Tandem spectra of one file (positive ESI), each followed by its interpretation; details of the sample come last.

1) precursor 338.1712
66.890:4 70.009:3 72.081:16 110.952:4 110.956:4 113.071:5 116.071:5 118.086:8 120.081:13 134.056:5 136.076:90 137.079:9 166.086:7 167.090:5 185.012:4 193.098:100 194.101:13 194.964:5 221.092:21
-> Likely formula C16H23N3O5 ([M+H]+, ion C16H24N3O5+). Estimated probability 0.98. tR 95 s.
Fragment ions: 221.092: C11H13N2O3+; 193.098: C10H13N2O2+; 166.086: C9H12NO2+; 136.076: C8H10NO+; 134.056: C3H8N3O3+; 120.081: C8H10N+; 118.086: C5H12NO2+; 116.071: C5H10NO2+; 113.071: C5H9N2O+; 72.081: C4H10N+
Possible structures for C16H23N3O5 [M+H]+ (probability): 43% Gly-Tyr-Val, CC(C)C(NC(=O)C(Cc1ccc(O)cc1)NC(=O)CN)C(=O)O; 3% Tyr-Gly-Val, CC(C)C(NC(=O)CNC(=O)C(N)Cc1ccc(O)cc1)C(=O)O; 54% something else

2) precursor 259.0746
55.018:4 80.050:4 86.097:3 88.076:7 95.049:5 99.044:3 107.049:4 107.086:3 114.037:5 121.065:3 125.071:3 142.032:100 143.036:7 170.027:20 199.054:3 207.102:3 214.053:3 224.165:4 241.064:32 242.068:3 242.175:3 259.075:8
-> Likely formula C10H14N2O4S ([M+H]+, ion C10H15N2O4S+). Class: Carboxylic acids and derivatives. Estimated probability 0.92. tR 93 s.
Fragment ions: 259.075: C10H15N2O4S+ precursor; 241.064: C10H13N2O3S+ (loss of H2O); 170.027: C7H8NO2S+ (loss of C3H7NO2); 142.032: C6H8NOS+; 114.037: C5H8NS+; 95.049: C6H7O+; 88.076: C4H10NO+; 80.050: C5H6N+

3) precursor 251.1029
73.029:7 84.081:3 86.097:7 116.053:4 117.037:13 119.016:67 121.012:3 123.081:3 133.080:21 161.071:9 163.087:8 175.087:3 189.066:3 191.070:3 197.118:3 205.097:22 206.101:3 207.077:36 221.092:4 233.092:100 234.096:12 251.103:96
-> Composition C12H15N2O4+; not identified further. Estimated probability 0.99. tR 104 s.
Fragment ions: 251.103: C12H15N2O4+ precursor; 233.092: C12H13N2O3+ (loss of H2O); 207.077: C10H11N2O3+ (loss of C2H4O); 205.097: C11H13N2O2+ (loss of CH2O2); 163.087: C9H11N2O+ (loss of C3H4O3); 161.071: C9H9N2O+ (loss of C3H6O3); 73.029: C3H5O2+

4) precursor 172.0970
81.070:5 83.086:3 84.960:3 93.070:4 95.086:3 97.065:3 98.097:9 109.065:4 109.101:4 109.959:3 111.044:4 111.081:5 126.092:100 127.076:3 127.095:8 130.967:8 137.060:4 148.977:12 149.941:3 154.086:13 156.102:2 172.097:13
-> Likely formula C8H13NO3 ([M+H]+, ion C8H14NO3+). Estimated probability 0.80. tR 105 s.
Fragment ions: 172.097: C8H14NO3+ precursor; 154.086: C8H12NO2+ (loss of H2O); 137.060: C8H9O2+ (loss of H2O + NH3); 126.092: C7H12NO+ (loss of CH2O2); 111.081: C7H11O+ (loss of CH3NO2); 98.097: C6H12N+ (loss of C2H2O3); 81.070: C6H9+ (loss of C2H5NO3)

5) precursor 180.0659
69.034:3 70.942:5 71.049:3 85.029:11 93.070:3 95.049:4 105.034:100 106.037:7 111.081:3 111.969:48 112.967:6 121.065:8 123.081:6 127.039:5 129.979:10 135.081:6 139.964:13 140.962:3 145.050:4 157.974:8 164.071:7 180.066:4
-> Composition C9H10NO3+; not identified further. Class: Benzene and substituted derivatives. Estimated probability 1.00. tR 114 s.
Fragment ions: 180.066: C9H10NO3+ precursor; 127.039: C6H7O3+ (loss of C3H3N); 121.065: C8H9O+ (loss of CHNO2); 105.034: C7H5O+ (loss of C2H5NO2); 95.049: C6H7O+ (loss of C3H3NO2); 85.029: C4H5O2+ (loss of C5H5NO)

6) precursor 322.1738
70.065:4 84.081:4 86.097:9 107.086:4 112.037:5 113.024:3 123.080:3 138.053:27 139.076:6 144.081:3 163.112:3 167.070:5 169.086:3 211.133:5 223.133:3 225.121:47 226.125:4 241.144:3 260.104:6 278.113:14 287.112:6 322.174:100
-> Likely formula C14H25N3O4 ([M+Na]+, ion C14H25N3NaO4+). Estimated probability 0.95. tR 117 s.
Fragment ions: 322.174: C14H25N3NaO4+ precursor; 241.144: C13H21O4+ (loss of CH4N3Na); 225.121: C9H18N2NaO3+ (loss of C5H7NO); 223.133: C13H19O3+ (loss of CH6N3NaO); 211.133: C12H19O3+; 169.086: C9H13O3+; 167.070: C9H11O3+; 163.112: C11H15O+; 144.081: C10H10N+; 139.076: C8H11O2+; 138.053: C5H9NNaO2+; 123.080: C8H11O+; 113.024: C5H5O3+; 112.037: C3H7NNaO2+; 107.086: C8H11+; 86.097: C5H12N+; 84.081: C5H10N+; 70.065: C4H8N+

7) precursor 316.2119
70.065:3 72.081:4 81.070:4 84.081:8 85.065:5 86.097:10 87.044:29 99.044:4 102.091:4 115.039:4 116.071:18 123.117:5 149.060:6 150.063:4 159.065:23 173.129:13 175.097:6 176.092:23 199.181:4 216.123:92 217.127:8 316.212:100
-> Likely formula C16H29NO5 ([M+H]+, ion C16H30NO5+). Estimated probability 0.93. tR 104 s.
Fragment ions: 316.212: C16H30NO5+ precursor; 216.123: C10H18NO4+; 176.092: C7H14NO4+; 175.097: C8H15O4+; 159.065: C7H11O4+; 149.060: C9H9O2+; 123.117: C9H15+; 116.071: C5H10NO2+; 115.039: C5H7O3+; 99.044: C5H7O2+; 87.044: C4H7O2+; 86.097: C5H12N+; 85.065: C5H9O+; 84.081: C5H10N+; 81.070: C6H9+
Possible structures for C16H29NO5 [M+H]+ (probability): 49% COC(=O)CCC(=O)OCCN1C(C)(C)CC(O)CC1(C)C; 6% C=C(CC(=O)OC)OOCCN1C(C)(C)CC(O)CC1(C)C; 3% COC(=O)CCC(=O)OCCN1C(C)(C)CCC(O)C1(C)C; 42% something else

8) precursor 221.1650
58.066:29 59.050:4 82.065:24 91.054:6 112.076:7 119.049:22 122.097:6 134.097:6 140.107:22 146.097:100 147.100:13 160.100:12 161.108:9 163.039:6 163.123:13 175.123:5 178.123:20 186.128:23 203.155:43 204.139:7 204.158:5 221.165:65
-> Likely formula C13H20N2O ([M+H]+, ion C13H21N2O+). Estimated probability 0.84. tR 121 s.
Fragment ions: 221.165: C13H21N2O+ precursor; 204.139: C13H18NO+ (loss of NH3); 203.155: C13H19N2+ (loss of H2O); 186.128: C13H16N+ (loss of H2O + NH3); 178.123: C11H16NO+ (loss of C2H5N); 175.123: C11H15N2+ (loss of C2H6O); 163.123: C10H15N2+ (loss of C3H6O); 161.108: C10H13N2+ (loss of C3H8O); 160.100: C10H12N2+•; 146.097: C10H12N+ (loss of C3H9NO); 140.107: C8H14NO+ (loss of C5H7N); 134.097: C9H12N+ (loss of C4H9NO); 122.097: C8H12N+ (loss of C5H9NO); 119.049: C8H7O+; 112.076: C6H10NO+; 91.054: C7H7+; 82.065: C5H8N+; 59.050: C3H7O+; 58.066: C3H8N+

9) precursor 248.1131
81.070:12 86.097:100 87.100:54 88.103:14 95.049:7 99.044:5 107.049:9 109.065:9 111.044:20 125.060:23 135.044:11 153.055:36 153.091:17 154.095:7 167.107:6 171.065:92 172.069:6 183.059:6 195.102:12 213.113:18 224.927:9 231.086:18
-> Composition C10H18NO6+; not identified further. Estimated probability 1.00. tR 126 s.
Fragment ions: 231.086: C10H15O6+ (loss of NH3); 171.065: C8H11O4+ (loss of C2H7NO2); 153.091: C9H13O2+ (loss of CH5NO4); 153.055: C8H9O3+ (loss of C2H9NO3); 135.044: C8H7O2+; 125.060: C7H9O2+; 111.044: C6H7O2+; 109.065: C7H9O+; 107.049: C7H7O+; 99.044: C5H7O2+; 95.049: C6H7O+; 81.070: C6H9+

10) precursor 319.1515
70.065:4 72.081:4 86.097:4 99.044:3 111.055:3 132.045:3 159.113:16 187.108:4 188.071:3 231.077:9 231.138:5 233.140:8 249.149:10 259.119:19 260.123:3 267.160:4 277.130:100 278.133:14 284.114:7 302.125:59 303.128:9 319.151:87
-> Best ion formula, uncertain: C14H19N6O3+. Estimated probability 0.77. tR 127 s.
Fragment ions: 319.151: C14H19N6O3+ precursor; 302.125: C14H16N5O3+ (loss of NH3); 284.114: C14H14N5O2+ (loss of H2O + NH3); 277.130: C13H17N4O3+ (loss of CH2N2); 259.119: C13H15N4O2+ (loss of CH4N2O); 233.140: C12H17N4O+ (loss of C2H2N2O2); 231.077: C12H11N2O3+ (loss of C2H8N4); 187.108: C8H15N2O3+; 159.113: C7H15N2O2+; 72.081: C4H10N+

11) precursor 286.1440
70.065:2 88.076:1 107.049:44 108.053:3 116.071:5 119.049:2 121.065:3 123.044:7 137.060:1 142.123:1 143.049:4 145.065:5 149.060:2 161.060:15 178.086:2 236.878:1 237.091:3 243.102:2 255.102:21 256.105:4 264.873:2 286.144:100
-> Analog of Higenamine (Oc1ccc(CC2NCCc3cc(O)c(O)cc32)cc1); mass difference +14.0157, +CH2. So [M+H]+ of C17H19NO3. Treat the relationship as a lead only. tR 104 s.
Fragment ions: 286.144: C17H20NO3+ precursor; 255.102: C16H15O3+ (loss of CH5N); 237.091: C16H13O2+ (loss of CH7NO); 178.086: C10H12NO2+; 161.060: C10H9O2+; 149.060: C9H9O2+; 145.065: C10H9O+; 143.049: C10H7O+; 137.060: C8H9O2+; 123.044: C7H7O2+; 121.065: C8H9O+; 107.049: C7H7O+

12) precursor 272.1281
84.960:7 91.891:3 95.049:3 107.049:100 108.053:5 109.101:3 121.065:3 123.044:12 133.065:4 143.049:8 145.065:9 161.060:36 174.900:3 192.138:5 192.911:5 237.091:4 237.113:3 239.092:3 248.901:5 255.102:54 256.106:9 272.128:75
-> Level 3: C16H17NO3 | [M+H]+ | Higenamine or isomer | Oc1ccc(CC2NCCc3cc(O)c(O)cc32)cc1. tR 95 s.
Fragment ions: 272.128: C16H18NO3+ precursor; 255.102: C16H15O3+ (loss of NH3); 237.091: C16H13O2+ (loss of H2O + NH3); 161.060: C10H9O2+; 145.065: C10H9O+; 143.049: C10H7O+; 133.065: C9H9O+; 123.044: C7H7O2+; 121.065: C8H9O+; 107.049: C7H7O+; 95.049: C6H7O+

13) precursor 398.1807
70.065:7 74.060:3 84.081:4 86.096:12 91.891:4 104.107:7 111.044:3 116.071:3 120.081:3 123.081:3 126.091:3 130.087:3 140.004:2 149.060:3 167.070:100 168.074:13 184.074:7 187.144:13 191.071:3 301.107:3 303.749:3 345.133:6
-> Likely formula C19H24O8 ([M+NH4]+, ion C19H28NO8+). Estimated probability 0.92. tR 121 s.
Fragment ions: 345.133: C19H21O6+ (loss of 2 H2O + NH3); 167.070: C9H11O3+
Possible structures for C19H24O8 [M+NH4]+ (probability): 8% 1,2-bis(4-hydroxy-3,5-dimethoxyphenyl)propane-1,3-diol, COc1cc(C(O)C(CO)c2cc(OC)c(O)c(OC)c2)cc(OC)c1O; 5% COc1cc(CO)ccc1OC(CO)C(O)c1cc(OC)c(O)c(OC)c1; 87% something else

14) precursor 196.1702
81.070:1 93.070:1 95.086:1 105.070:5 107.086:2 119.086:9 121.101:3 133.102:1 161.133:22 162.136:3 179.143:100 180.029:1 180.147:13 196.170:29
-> Best ion formula, uncertain: C12H22NO+. Estimated probability 0.81. tR 122 s.
Fragment ions: 196.170: C12H22NO+ precursor; 179.143: C12H19O+ (loss of NH3); 161.133: C12H17+ (loss of H2O + NH3); 119.086: C9H11+ (loss of C3H11NO); 105.070: C8H9+ (loss of C4H13NO)

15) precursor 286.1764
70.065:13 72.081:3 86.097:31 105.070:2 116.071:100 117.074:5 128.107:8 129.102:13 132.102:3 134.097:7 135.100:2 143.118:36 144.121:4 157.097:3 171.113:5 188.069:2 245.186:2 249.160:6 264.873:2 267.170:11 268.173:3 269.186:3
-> Likely formula C13H23N3O4 ([M+H]+, ion C13H24N3O4+). Estimated probability 0.97. tR 126 s.
Fragment ions: 171.113: C8H15N2O2+; 143.118: C7H15N2O+; 134.097: C9H12N+; 129.102: C6H13N2O+; 128.107: C7H14NO+; 116.071: C5H10NO2+; 86.097: C5H12N+; 70.065: C4H8N+
Possible structures for C13H23N3O4 [M+H]+ (probability): 50% Gly-Ile-Pro, CCC(C)C(NC(=O)CN)C(=O)N1CCCC1C(=O)O; 7% Gly-Leu-Pro, CC(C)CC(NC(=O)CN)C(=O)N1CCCC1C(=O)O; 43% something else

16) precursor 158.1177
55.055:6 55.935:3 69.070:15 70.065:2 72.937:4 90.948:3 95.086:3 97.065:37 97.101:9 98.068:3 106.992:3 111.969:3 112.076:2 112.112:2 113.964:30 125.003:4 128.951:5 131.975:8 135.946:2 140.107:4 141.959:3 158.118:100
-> Composition C8H16NO2+; not identified further. Estimated probability 0.96. tR 129 s.
Fragment ions: 158.118: C8H16NO2+ precursor; 140.107: C8H14NO+ (loss of H2O); 112.112: C7H14N+ (loss of CH2O2); 112.076: C6H10NO+ (loss of C2H6O); 97.101: C7H13+ (loss of CH3NO2); 97.065: C6H9O+ (loss of C2H7NO); 95.086: C7H11+ (loss of CH5NO2); 70.065: C4H8N+ (loss of C4H8O2); 69.070: C5H9+ (loss of C3H7NO2); 55.055: C4H7+

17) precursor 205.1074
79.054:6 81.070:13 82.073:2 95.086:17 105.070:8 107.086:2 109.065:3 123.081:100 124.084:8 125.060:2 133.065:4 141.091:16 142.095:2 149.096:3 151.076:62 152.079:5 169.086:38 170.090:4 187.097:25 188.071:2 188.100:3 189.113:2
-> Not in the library, but it fragments like Hydroxysebacic acid (O=C(O)CCCCCCC(O)CC(=O)O) offset by -14.0157 = -CH2. Formula C9H16O5, [M+H]+. Treat the relationship as a lead only. tR 109 s.
Fragment ions: 187.097: C9H15O4+ (loss of H2O); 169.086: C9H13O3+ (loss of 2 H2O); 151.076: C9H11O2+ (loss of 3 H2O); 141.091: C8H13O2+ (loss of CH2O2 + H2O); 133.065: C9H9O+ (loss of H8O4); 123.081: C8H11O+ (loss of CH6O4); 109.065: C7H9O+ (loss of C2H8O4); 105.070: C8H9+; 95.086: C7H11+; 81.070: C6H9+; 79.054: C6H7+

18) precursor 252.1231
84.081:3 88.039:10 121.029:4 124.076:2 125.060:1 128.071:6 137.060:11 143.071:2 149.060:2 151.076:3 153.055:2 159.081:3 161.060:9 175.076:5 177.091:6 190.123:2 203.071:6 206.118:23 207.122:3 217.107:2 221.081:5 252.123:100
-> Likely formula C13H17NO4 ([M+H]+, ion C13H18NO4+). Estimated probability 0.91. tR 119 s.
Fragment ions: 252.123: C13H18NO4+ precursor; 221.081: C12H13O4+ (loss of CH5N); 206.118: C12H16NO2+ (loss of CH2O2); 203.071: C12H11O3+ (loss of CH7NO); 190.123: C12H16NO+ (loss of CH2O3); 177.091: C11H13O2+ (loss of C2H5NO2); 175.076: C11H11O2+ (loss of C2H7NO2); 161.060: C10H9O2+ (loss of C3H9NO2); 159.081: C11H11O+ (loss of C2H7NO3); 153.055: C8H9O3+ (loss of C5H9NO); 151.076: C9H11O2+; 149.060: C9H9O2+; 143.071: C7H11O3+; 137.060: C8H9O2+; 128.071: C6H10NO2+; 125.060: C7H9O2+; 124.076: C7H10NO+; 121.029: C7H5O2+; 88.039: C3H6NO2+; 84.081: C5H10N+

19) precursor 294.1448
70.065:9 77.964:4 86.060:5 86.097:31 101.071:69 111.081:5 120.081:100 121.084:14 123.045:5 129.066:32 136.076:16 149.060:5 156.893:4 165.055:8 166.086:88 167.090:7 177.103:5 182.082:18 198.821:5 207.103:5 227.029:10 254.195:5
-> Likely formula C14H19N3O4 ([M+H]+, ion C14H20N3O4+). Class: Carboxylic acids and derivatives. Estimated probability 0.98. tR 93 s.
Fragment ions: 207.103: C12H15O3+ (loss of C2H5N3O); 182.082: C9H12NO3+; 177.103: C10H13N2O+; 166.086: C9H12NO2+; 165.055: C9H9O3+; 149.060: C9H9O2+; 136.076: C8H10NO+; 129.066: C5H9N2O2+; 123.045: C7H7O2+; 120.081: C8H10N+; 111.081: C7H11O+; 101.071: C4H9N2O+; 86.097: C5H12N+; 86.060: C4H8NO+; 70.065: C4H8N+

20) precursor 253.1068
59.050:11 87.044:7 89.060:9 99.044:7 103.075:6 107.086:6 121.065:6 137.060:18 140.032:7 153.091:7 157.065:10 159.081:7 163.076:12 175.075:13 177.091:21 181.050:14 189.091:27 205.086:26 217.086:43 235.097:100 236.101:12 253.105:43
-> Likely formula C13H16O5 ([M+H]+, ion C13H17O5+). Estimated probability 0.97. tR 130 s.
Fragment ions: 253.105: C13H17O5+ precursor; 235.097: C13H15O4+ (loss of H2O); 217.086: C13H13O3+ (loss of 2 H2O); 205.086: C12H13O3+ (loss of CH4O2); 189.091: C12H13O2+ (loss of CH2O2 + H2O); 181.050: C9H9O4+ (loss of C4H8O); 177.091: C11H13O2+ (loss of C2H4O3); 175.075: C11H11O2+ (loss of C2H6O3); 163.076: C10H11O2+ (loss of C3H6O3); 159.081: C11H11O+ (loss of C2H6O4); 157.065: C11H9O+ (loss of C2H8O4); 153.091: C9H13O2+; 137.060: C8H9O2+; 121.065: C8H9O+; 107.086: C8H11+; 103.075: C5H11O2+; 99.044: C5H7O2+; 89.060: C4H9O2+; 87.044: C4H7O2+; 59.050: C3H7O+

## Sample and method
Sample origin: Homo sapiens
Acquired on: Q Exactive
Study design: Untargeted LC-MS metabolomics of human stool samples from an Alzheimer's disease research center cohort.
Material: stool
Title: U19 Stanford ADRC Samples
